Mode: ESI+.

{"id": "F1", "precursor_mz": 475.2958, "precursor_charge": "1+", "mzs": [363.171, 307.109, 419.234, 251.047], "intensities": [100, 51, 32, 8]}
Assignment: Ion C28H44O4P+, likely [M+H]+ of C28H43O4P; structure open. Class: Organic phosphoric acids and derivatives. Estimated probability 0.99. Eluted at 39.9 min.
Annotated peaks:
m/z 251.047 C12H12O4P+
m/z 307.109 C16H20O4P+
m/z 363.171 C20H28O4P+
m/z 419.234 C24H36O4P+ (C4H8 lost)
Candidates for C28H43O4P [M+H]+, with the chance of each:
bis(2,4-ditert-butylphenyl) hydrogen phosphate, CC(C)(C)c1ccc(OP(=O)(O)Oc2ccc(C(C)(C)C)cc2C(C)(C)C)c(C(C)(C)C)c1: 36%
something else: 64%

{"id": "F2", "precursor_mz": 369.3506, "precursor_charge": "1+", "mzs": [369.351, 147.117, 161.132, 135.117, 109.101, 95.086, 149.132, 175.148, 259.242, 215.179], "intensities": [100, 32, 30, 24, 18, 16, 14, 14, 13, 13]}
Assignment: Ion formula C27H45+; adduct and structure open. Class: Steroids and steroid derivatives. Estimated probability 1.00. Eluted at 40.0 min.
Annotated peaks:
m/z 95.086 C7H11+
m/z 109.101 C8H13+
m/z 135.117 C10H15+
m/z 147.117 C11H15+
m/z 149.132 C11H17+
m/z 161.132 C12H17+
m/z 175.148 C13H19+
m/z 215.179 C16H23+
m/z 259.242 C19H31+
m/z 369.351 C27H45+ precursor

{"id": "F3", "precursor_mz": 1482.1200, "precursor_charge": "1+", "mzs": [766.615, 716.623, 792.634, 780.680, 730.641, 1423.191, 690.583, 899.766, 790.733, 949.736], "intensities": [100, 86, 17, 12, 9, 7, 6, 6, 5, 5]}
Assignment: No annotation. Eluted at 41.0 min.

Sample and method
Organism or sample type: Homo sapiens
MS platform: LTQ Orbitrap Velos
Study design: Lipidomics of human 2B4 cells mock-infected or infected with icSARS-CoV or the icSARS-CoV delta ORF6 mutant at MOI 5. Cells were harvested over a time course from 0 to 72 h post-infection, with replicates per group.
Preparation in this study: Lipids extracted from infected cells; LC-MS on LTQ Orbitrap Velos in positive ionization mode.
Dose: MOI 5
Treatment: mock infection
Method: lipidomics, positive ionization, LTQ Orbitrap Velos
Time: 60 h post-infection
Strain: 2B4
Material: cells
Data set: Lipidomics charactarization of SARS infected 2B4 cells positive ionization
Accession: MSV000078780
